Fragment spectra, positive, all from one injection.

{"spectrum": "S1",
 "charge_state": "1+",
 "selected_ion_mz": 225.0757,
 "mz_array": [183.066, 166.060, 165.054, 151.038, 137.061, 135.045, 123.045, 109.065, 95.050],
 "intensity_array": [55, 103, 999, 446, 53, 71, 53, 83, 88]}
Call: Ion formula C11H13O5+; adduct and structure open. This ion alone may not settle the call. Retention 1.3 min.
Annotated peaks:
109.065 C7H9O+
165.054 C9H9O3+ (C2H4O2 lost)
183.066 C9H11O4+ (C2H2O lost)

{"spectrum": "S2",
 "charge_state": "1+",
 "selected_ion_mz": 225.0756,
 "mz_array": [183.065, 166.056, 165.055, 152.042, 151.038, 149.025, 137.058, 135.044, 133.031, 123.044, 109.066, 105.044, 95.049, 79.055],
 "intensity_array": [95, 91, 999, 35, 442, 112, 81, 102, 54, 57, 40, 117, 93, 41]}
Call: Ion formula C11H13O5+; adduct and structure open. Retention 1.7 min.
Candidates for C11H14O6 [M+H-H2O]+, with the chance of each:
Elenolic acid, COC(=O)C1=COC(C)C(C=O)C1CC(=O)O: 15%
something else: 85%
Annotated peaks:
95.049 C6H7O+
123.044 C7H7O2+
135.044 C8H7O2+ (C3H6O3 lost)
151.038 C8H7O3+ (C3H6O2 lost)
165.055 C9H9O3+ (C2H4O2 lost)
183.065 C9H11O4+ (C2H2O lost)

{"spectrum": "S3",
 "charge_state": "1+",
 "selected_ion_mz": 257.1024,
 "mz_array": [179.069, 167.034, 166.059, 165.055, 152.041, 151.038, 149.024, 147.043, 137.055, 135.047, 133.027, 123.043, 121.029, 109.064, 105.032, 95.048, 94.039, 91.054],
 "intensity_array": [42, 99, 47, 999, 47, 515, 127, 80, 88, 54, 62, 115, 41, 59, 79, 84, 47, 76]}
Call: Likely formula C12H16O6 ([M+H]+, ion C12H17O6+). Likely class: Prenol lipids. Retention 1.7 min.
Candidates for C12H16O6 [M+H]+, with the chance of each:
C=CC1C(O)OC=C(C(=O)OC)C1CC(=O)OC (in silico): 4%
COC=C1C(=O)OC(OC)C2C(C)OC(=O)CC12: 4%
COC(=O)CC1C(C(=O)OC)=COC(C)C1C=O: 4%
something else: 88%
Annotated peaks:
91.054 C7H7+
95.048 C6H7O+
109.064 C7H9O+
121.029 C7H5O2+
147.043 C9H7O2+
151.038 C8H7O3+
165.055 C9H9O3+ (C3H8O3 lost)
167.034 C8H7O4+ (C4H10O2 lost)
179.069 C10H11O3+ (C2H6O3 lost)

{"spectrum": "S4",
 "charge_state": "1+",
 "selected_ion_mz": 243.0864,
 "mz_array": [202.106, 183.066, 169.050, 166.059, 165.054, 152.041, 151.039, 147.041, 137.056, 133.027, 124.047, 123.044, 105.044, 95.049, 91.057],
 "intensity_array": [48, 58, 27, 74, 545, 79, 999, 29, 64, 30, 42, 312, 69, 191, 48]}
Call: Likely formula C11H14O6 ([M+H]+, ion C11H15O6+). Retention 2.0 min.
Candidates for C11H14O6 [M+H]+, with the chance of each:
Elenolic acid, COC(=O)C1=COC(C)C(C=O)C1CC(=O)O: 12%
CC=C1C(O)OC=C(C(=O)OC)C1CC(=O)O (in silico): 4%
something else: 84%
Annotated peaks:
95.049 C6H7O+
123.044 C7H7O2+
151.039 C8H7O3+ (C3H8O3 lost)
165.054 C9H9O3+ (C2H6O3 lost)
183.066 C9H11O4+ (C2H4O2 lost)

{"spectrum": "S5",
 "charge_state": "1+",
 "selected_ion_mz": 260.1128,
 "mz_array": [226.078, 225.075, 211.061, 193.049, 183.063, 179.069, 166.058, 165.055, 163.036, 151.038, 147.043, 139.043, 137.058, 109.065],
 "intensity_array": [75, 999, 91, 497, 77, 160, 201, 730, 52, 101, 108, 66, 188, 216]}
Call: Ion formula C11H18NO6+; adduct and structure open. Retention 3.3 min.
Candidates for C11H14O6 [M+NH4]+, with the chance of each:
COC(=O)C1=COC(O)C2C1C(O)C1OC12C: 13%
something else: 87%
Annotated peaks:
109.065 C7H9O+
147.043 C9H7O2+
165.055 C9H9O3+ (C2H9NO3 lost)
179.069 C10H11O3+ (CH7NO3 lost)
193.049 C10H9O4+ (CH9NO2 lost)
211.061 C10H11O5+ (CH7NO lost)
225.075 C11H13O5+ (H2O + NH3 lost)

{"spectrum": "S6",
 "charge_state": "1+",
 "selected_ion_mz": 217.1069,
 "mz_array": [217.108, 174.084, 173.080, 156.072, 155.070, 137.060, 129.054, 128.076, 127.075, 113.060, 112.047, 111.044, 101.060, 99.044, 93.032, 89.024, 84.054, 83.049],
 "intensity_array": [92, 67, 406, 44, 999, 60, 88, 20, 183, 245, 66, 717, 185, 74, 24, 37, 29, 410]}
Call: Ion formula C10H17O5+; adduct and structure open. Retention 3.5 min.
Annotated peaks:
83.049 C5H7O+
99.044 C5H7O2+
101.060 C5H9O2+
111.044 C6H7O2+
113.060 C6H9O2+
127.075 C7H11O2+ (C3H6O3 lost)
129.054 C6H9O3+ (C4H8O2 lost)
137.060 C8H9O2+ (C2H8O3 lost)
155.070 C8H11O3+ (C2H6O2 lost)
173.080 C8H13O4+ (C2H4O lost)
217.108 C10H17O5+ (precursor)

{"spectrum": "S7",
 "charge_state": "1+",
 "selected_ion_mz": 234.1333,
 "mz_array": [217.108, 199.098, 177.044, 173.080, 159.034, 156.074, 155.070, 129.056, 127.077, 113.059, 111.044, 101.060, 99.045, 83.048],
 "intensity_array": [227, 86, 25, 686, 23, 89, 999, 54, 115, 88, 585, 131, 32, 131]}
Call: Ion formula C10H20NO5+; adduct and structure open. Retention 3.5 min.
Annotated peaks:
83.048 C5H7O+
101.060 C5H9O2+
111.044 C6H7O2+
113.059 C6H9O2+
155.070 C8H11O3+ (C2H9NO2 lost)
173.080 C8H13O4+ (C2H7NO lost)
217.108 C10H17O5+ (NH3 lost)

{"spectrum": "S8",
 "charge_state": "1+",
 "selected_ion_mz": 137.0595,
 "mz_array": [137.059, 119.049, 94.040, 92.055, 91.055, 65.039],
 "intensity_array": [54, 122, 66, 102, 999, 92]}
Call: Ion formula C8H9O2+; adduct and structure open. Retention 3.6 min.
Annotated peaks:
65.039 C5H5+ (C3H4O2 lost)
91.055 C7H7+ (CH2O2 lost)
119.049 C8H7O+ (H2O lost)
137.059 C8H9O2+ (precursor)

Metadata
Source given for the study: food metagenome
Instrument: maXis
This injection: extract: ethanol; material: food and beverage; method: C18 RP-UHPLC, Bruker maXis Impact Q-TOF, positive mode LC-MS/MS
Data set: Global Foodomics dataset 3500
